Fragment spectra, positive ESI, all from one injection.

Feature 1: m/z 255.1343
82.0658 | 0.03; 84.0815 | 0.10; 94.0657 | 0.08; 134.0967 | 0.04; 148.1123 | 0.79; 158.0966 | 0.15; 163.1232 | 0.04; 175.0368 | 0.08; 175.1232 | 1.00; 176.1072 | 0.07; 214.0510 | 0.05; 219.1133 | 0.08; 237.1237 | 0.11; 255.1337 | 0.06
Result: The ion is C12H19N2O4+. tR 116 s.
Peak formulas, by exact mass: 84.0815 = C5H10N+ | 94.0657 = C6H8N+ | 134.0967 = C9H12N+ | 148.1123 = C10H14N+ | 158.0966 = C11H12N+ | 175.1232 = C11H15N2+ | 176.1072 = C11H14NO+ | 219.1133 = C12H15N2O2+ | 237.1237 = C12H17N2O3+ | 255.1337 = C12H19N2O4+ precursor

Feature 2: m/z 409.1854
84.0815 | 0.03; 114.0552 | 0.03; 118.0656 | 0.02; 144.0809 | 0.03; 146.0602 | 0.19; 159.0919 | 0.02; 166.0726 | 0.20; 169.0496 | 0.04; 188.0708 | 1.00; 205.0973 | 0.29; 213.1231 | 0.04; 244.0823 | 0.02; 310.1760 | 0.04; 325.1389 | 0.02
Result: Ion formula probably C22H25N4O4+. Another ion of the same compound would help confirm this. tR 124 s.
Peak formulas, by exact mass: 146.0602 = C9H8NO+ | 169.0496 = C8H9O4+ | 188.0708 = C11H10NO2+ | 205.0973 = C11H13N2O2+

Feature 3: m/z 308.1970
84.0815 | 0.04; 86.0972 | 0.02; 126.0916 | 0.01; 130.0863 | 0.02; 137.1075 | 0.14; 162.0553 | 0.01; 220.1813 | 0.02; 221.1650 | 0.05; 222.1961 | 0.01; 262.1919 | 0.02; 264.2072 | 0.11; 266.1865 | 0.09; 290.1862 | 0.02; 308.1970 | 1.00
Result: Likely formula C16H25N3O3 ([M+H]+, ion C16H26N3O3+). tR 122 s.
Peak formulas, by exact mass: 84.0815 = C5H10N+ | 86.0972 = C5H12N+ | 126.0916 = C7H12NO+ | 130.0863 = C6H12NO2+ | 137.1075 = C8H13N2+ | 162.0553 = C9H8NO2+ | 220.1813 = C13H22N3+ | 221.1650 = C13H21N2O+ | 222.1961 = C13H24N3+ | 262.1919 = C15H24N3O+ | 264.2072 = C15H26N3O+ | 266.1865 = C14H24N3O2+ | 290.1862 = C16H24N3O2+ | 308.1970 = C16H26N3O3+ precursor
Structure candidates for C16H25N3O3 [M+H]+, most likely first: CC(=O)NC(CCCCNCCCc1cccnc1)C(=O)O (in silico) (15%) | CC(=O)NC(CCCCN=c1cc(C)n(C)c(C)c1)C(=O)O (in silico) (3%) | none of these (82%)

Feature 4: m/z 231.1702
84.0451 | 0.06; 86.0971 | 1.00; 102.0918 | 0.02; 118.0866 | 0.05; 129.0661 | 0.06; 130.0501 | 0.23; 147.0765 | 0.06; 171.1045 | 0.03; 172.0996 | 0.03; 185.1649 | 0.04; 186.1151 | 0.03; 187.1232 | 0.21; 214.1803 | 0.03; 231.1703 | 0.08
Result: Likely formula C11H22N2O3 ([M+H]+, ion C11H23N2O3+). tR 124 s.
Peak formulas, by exact mass: 84.0451 = C4H6NO+ | 86.0971 = C5H12N+ | 118.0866 = C5H12NO2+ | 129.0661 = C5H9N2O2+ | 130.0501 = C5H8NO3+ | 147.0765 = C5H11N2O3+ | 231.1703 = C11H23N2O3+ precursor
Structure candidates for C11H22N2O3 [M+H]+, most likely first: H-Ile-Val-OH, CCC(C)C(N)C(=O)NC(C(=O)O)C(C)C (8%) | Leucylvaline, CC(C)CC(N)C(=O)NC(C(=O)O)C(C)C (5%) | none of these (87%)

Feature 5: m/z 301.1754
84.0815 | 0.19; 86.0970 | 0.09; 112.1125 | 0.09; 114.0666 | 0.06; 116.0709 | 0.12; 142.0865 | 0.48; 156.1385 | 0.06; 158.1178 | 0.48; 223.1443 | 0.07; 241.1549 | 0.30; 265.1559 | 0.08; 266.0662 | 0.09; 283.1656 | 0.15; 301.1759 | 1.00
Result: Ion formula probably C14H25N2O5+. tR 137 s.
Peak formulas, by exact mass: 84.0815 = C5H10N+ | 86.0970 = C5H12N+ | 112.1125 = C7H14N+ | 116.0709 = C5H10NO2+ | 142.0865 = C7H12NO2+ | 156.1385 = C9H18NO+ | 158.1178 = C8H16NO2+ | 223.1443 = C12H19N2O2+ | 241.1549 = C12H21N2O3+ | 265.1559 = C14H21N2O3+ | 283.1656 = C14H23N2O4+ | 301.1759 = C14H25N2O5+ precursor

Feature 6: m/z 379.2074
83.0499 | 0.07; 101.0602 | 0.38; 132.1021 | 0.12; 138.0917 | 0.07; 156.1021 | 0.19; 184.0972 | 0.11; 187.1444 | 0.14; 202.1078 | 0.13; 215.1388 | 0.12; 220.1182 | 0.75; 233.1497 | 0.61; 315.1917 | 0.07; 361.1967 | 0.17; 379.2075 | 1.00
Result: Likely formula C16H30N2O8 ([M+H]+, ion C16H31N2O8+). Class: Carboxylic acids and derivatives. tR 124 s.
Peak formulas, by exact mass: 83.0499 = C5H7O+ | 101.0602 = C5H9O2+ | 132.1021 = C6H14NO2+ | 138.0917 = C8H12NO+ | 156.1021 = C8H14NO2+ | 184.0972 = C9H14NO3+ | 187.1444 = C9H19N2O2+ | 202.1078 = C9H16NO4+ | 215.1388 = C10H19N2O3+ | 220.1182 = C9H18NO5+ | 233.1497 = C10H21N2O4+ | 315.1917 = C15H27N2O5+ | 361.1967 = C16H29N2O7+ | 379.2075 = C16H31N2O8+ precursor

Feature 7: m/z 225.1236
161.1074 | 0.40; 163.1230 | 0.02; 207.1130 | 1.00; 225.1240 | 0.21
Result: Likely formula C11H16N2O3 ([M+H]+, ion C11H17N2O3+). tR 137 s.
Peak formulas, by exact mass: 161.1074 = C10H13N2+ | 207.1130 = C11H15N2O2+ | 225.1240 = C11H17N2O3+ precursor

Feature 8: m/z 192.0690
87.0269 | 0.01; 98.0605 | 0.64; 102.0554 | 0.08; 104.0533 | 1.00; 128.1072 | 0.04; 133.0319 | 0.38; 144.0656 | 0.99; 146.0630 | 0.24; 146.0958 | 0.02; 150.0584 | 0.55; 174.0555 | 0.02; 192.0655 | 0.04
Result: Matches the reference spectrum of N-acetyl-dl-methionine. Formula C7H13NO3S, ion [M+H]+, structure CSCCC(NC(C)=O)C(=O)O. Could also be CCCC(=O)NC(CS)C(=O)O. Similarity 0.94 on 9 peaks. tR 117 s.
Peak formulas, by exact mass: 87.0269 = C4H7S+ | 98.0605 = C5H8NO+ | 102.0554 = C4H8NO2+ | 104.0533 = C4H10NS+ | 133.0319 = C5H9O2S+ | 144.0656 = C6H10NO3+ | 146.0630 = C6H12NOS+ | 150.0584 = C5H12NO2S+

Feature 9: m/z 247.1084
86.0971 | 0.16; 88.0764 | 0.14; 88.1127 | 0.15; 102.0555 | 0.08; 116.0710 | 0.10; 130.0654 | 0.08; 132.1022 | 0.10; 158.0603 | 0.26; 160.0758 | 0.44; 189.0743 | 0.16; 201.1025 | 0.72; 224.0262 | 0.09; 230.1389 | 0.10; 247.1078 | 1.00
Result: Likely formula C13H14N2O3 ([M+H]+, ion C13H15N2O3+). tR 120 s.
Peak formulas, by exact mass: 88.0764 = C4H10NO+ | 102.0555 = C4H8NO2+ | 116.0710 = C5H10NO2+ | 130.0654 = C9H8N+ | 158.0603 = C10H8NO+ | 160.0758 = C10H10NO+ | 201.1025 = C12H13N2O+ | 247.1078 = C13H15N2O3+ precursor
Structure candidates for C13H14N2O3 [M+H]+, most likely first: CC(=O)C(=O)NCCc1c[nH]c2ccc(O)cc12 (in silico) (6%) | CC(=O)N(C=O)CCc1c[nH]c2ccc(O)cc12 (in silico) (3%) | N-Acetyltryptophan, CC(=O)NC(Cc1c[nH]c2ccccc12)C(=O)O (3%) | none of these (88%)

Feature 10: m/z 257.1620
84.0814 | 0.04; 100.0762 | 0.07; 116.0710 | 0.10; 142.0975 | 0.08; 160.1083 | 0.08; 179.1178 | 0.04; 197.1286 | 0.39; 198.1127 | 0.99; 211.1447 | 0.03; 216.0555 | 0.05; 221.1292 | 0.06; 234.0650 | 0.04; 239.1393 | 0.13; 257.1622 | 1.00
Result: Likely formula C11H20N4O3 ([M+H]+, ion C11H21N4O3+). tR 125 s.
Peak formulas, by exact mass: 84.0814 = C5H10N+ | 100.0762 = C5H10NO+ | 116.0710 = C5H10NO2+ | 142.0975 = C6H12N3O+ | 160.1083 = C6H14N3O2+ | 197.1286 = C10H17N2O2+ | 198.1127 = C10H16NO3+ | 257.1622 = C11H21N4O3+ precursor
Structure candidates for C11H20N4O3 [M+H]+, most likely first: N=C(N)NCCCCC(=O)N1CCCC1C(=O)O (in silico) (20%) | none of these (80%)

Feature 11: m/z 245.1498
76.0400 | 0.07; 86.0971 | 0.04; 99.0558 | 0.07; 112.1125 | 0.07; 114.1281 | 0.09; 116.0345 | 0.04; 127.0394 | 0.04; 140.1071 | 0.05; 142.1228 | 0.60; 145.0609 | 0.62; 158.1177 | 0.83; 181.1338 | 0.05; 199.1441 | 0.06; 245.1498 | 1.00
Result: Likely formula C11H20N2O4 ([M+H]+, ion C11H21N2O4+). tR 133 s.
Peak formulas, by exact mass: 76.0400 = C2H6NO2+ | 86.0971 = C5H12N+ | 99.0558 = C4H7N2O+ | 112.1125 = C7H14N+ | 114.1281 = C7H16N+ | 116.0345 = C4H6NO3+ | 127.0394 = C6H7O3+ | 140.1071 = C8H14NO+ | 142.1228 = C8H16NO+ | 145.0609 = C5H9N2O3+ | 158.1177 = C8H16NO2+ | 181.1338 = C10H17N2O+ | 199.1441 = C10H19N2O2+ | 245.1498 = C11H21N2O4+ precursor

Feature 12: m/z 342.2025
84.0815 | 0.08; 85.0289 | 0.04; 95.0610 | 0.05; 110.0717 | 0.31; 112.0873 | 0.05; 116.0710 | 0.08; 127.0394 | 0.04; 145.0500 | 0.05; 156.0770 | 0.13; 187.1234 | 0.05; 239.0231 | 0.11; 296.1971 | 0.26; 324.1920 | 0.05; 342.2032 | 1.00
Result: Ion formula probably C16H28N3O5+. tR 126 s.
Peak formulas, by exact mass: 84.0815 = C5H10N+ | 85.0289 = C4H5O2+ | 95.0610 = C5H7N2+ | 110.0717 = C5H8N3+ | 112.0873 = C5H10N3+ | 116.0710 = C5H10NO2+ | 127.0394 = C6H7O3+ | 145.0500 = C6H9O4+ | 156.0770 = C6H10N3O2+ | 187.1234 = C12H15N2+ | 296.1971 = C15H26N3O3+ | 324.1920 = C16H26N3O4+ | 342.2032 = C16H28N3O5+ precursor

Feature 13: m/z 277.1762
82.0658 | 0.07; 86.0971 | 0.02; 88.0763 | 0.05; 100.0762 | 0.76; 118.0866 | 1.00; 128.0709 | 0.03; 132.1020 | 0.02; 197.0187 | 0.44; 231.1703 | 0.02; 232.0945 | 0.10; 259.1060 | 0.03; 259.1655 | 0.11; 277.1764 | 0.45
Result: Likely formula C12H24N2O5 ([M+H]+, ion C12H25N2O5+). tR 116 s.
Peak formulas, by exact mass: 82.0658 = C5H8N+ | 88.0763 = C4H10NO+ | 100.0762 = C5H10NO+ | 118.0866 = C5H12NO2+ | 259.1655 = C12H23N2O4+ | 277.1764 = C12H25N2O5+ precursor

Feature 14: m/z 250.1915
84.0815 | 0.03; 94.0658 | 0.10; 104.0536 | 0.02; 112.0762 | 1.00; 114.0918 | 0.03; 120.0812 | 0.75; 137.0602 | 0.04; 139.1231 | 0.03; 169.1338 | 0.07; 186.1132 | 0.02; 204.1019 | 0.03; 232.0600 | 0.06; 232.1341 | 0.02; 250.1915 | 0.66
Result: The ion is C14H24N3O+. tR 137 s.
Peak formulas, by exact mass: 94.0658 = C6H8N+ | 112.0762 = C6H10NO+ | 120.0812 = C8H10N+ | 169.1338 = C9H17N2O+ | 250.1915 = C14H24N3O+ precursor

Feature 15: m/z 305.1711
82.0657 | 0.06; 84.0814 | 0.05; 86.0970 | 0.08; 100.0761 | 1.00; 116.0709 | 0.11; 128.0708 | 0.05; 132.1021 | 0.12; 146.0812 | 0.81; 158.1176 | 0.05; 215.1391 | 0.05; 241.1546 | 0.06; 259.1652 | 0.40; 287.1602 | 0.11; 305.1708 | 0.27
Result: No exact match. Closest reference: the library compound, CC(NC(C(=O)O)C(C)O)C(=O)O ([M+H]+ 192.0866), shifted by +113.0841 (+C6H11NO). Formula C13H24N2O6, [M+H]+. The scaffold is a hypothesis. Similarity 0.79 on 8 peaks. tR 132 s.
Peak formulas, by exact mass: 82.0657 = C5H8N+ | 84.0814 = C5H10N+ | 100.0761 = C5H10NO+ | 128.0708 = C6H10NO2+ | 146.0812 = C6H12NO3+ | 215.1391 = C10H19N2O3+ | 241.1546 = C12H21N2O3+ | 259.1652 = C12H23N2O4+ | 287.1602 = C13H23N2O5+ | 305.1708 = C13H25N2O6+ precursor

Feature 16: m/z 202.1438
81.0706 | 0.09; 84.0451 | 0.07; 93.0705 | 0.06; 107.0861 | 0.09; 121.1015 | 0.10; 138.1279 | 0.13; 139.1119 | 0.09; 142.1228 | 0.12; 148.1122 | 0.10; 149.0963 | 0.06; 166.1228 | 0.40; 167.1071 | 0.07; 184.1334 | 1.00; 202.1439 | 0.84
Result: Likely formula C10H19NO3 ([M+H]+, ion C10H20NO3+). tR 136 s.
Peak formulas, by exact mass: 81.0706 = C6H9+ | 84.0451 = C4H6NO+ | 93.0705 = C7H9+ | 107.0861 = C8H11+ | 138.1279 = C9H16N+ | 139.1119 = C9H15O+ | 142.1228 = C8H16NO+ | 148.1122 = C10H14N+ | 149.0963 = C10H13O+ | 166.1228 = C10H16NO+ | 167.1071 = C10H15O2+ | 184.1334 = C10H18NO2+ | 202.1439 = C10H20NO3+ precursor
Structure candidates for C10H19NO3 [M+H]+, most likely first: 10-amino-9-oxodecanoic acid, NCC(=O)CCCCCCCC(=O)O (10%) | none of these (90%)

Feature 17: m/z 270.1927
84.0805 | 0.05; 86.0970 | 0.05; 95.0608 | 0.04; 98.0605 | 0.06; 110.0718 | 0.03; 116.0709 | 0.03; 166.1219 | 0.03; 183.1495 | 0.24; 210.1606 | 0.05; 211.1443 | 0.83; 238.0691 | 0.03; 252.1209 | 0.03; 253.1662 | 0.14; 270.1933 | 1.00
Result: Likely formula C12H23N5O2 ([M+H]+, ion C12H24N5O2+). Class: Carboxylic acids and derivatives. tR 132 s.
Peak formulas, by exact mass: 84.0805 = C5H10N+ | 86.0970 = C5H12N+ | 95.0608 = C5H7N2+ | 98.0605 = C5H8NO+ | 183.1495 = C10H19N2O+ | 210.1606 = C11H20N3O+ | 211.1443 = C11H19N2O2+ | 253.1662 = C12H21N4O2+ | 270.1933 = C12H24N5O2+ precursor
Structure candidates for C12H23N5O2 [M+H]+, most likely first: cyclo(L-Leu-Arg), CC(C)CC1NC(=O)C(CCCNC(=N)N)NC1=O (42%) | CCC(C)C1NC(=O)C(CCCNC(=N)N)NC1=O (in silico) (8%) | none of these (50%)

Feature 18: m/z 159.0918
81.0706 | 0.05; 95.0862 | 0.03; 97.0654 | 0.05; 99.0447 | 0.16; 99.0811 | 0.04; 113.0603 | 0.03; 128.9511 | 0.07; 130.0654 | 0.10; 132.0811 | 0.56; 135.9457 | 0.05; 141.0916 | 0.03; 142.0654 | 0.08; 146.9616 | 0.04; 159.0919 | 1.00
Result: The ion is C10H11N2+. tR 126 s.
Peak formulas, by exact mass: 81.0706 = C6H9+ | 130.0654 = C9H8N+ | 132.0811 = C9H10N+ | 142.0654 = C10H8N+ | 159.0919 = C10H11N2+ precursor

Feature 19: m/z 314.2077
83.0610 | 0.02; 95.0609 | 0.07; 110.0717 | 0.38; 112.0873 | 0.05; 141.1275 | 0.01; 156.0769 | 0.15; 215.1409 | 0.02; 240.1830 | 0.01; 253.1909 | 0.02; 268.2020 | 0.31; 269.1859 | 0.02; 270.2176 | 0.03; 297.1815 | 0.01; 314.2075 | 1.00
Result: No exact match. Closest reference: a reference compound, CCCCCCCC(C)NC(Cc1cnc[nH]1)C(=O)O ([M+H]+ 282.2176), shifted by +31.9898 (+O2). That gives C15H27N3O4 ([M+H]+). Probably two more oxygens; the site is not known. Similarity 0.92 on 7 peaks. tR 133 s.
Peak formulas, by exact mass: 83.0610 = C4H7N2+ | 95.0609 = C5H7N2+ | 110.0717 = C5H8N3+ | 112.0873 = C5H10N3+ | 156.0769 = C6H10N3O2+ | 268.2020 = C14H26N3O2+ | 270.2176 = C14H28N3O2+ | 314.2075 = C15H28N3O4+ precursor

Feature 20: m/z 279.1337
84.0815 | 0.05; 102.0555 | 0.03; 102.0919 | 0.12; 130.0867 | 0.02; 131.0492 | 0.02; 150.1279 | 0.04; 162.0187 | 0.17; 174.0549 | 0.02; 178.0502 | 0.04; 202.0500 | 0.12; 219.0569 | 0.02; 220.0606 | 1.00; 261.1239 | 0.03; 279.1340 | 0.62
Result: Ion formula probably C14H19N2O4+. tR 133 s.
Peak formulas, by exact mass: 84.0815 = C5H10N+ | 102.0919 = C5H12NO+ | 150.1279 = C10H16N+ | 202.0500 = C11H8NO3+ | 220.0606 = C11H10NO4+ | 279.1340 = C14H19N2O4+ precursor
Structure candidates for C14H19N2O4 [M]+, most likely first: C[N+](C)(C)CC(O)CC(=O)Oc1ccccc1N=C=O (in silico) (6%) | C[N+](C)(C)CC(O)CC(=O)Oc1cccc(N=C=O)c1 (in silico) (4%) | none of these (90%)

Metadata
Source: Mus musculus
Mass spectrometer: Q Exactive
Study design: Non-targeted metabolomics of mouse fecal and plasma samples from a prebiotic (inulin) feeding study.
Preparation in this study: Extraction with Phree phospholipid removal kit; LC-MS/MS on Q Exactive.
Material: feces
Extract: Phree phospholipid removal kit
Treatment: inulin prebiotic
Study: Plasma and Fecal Samples
Repository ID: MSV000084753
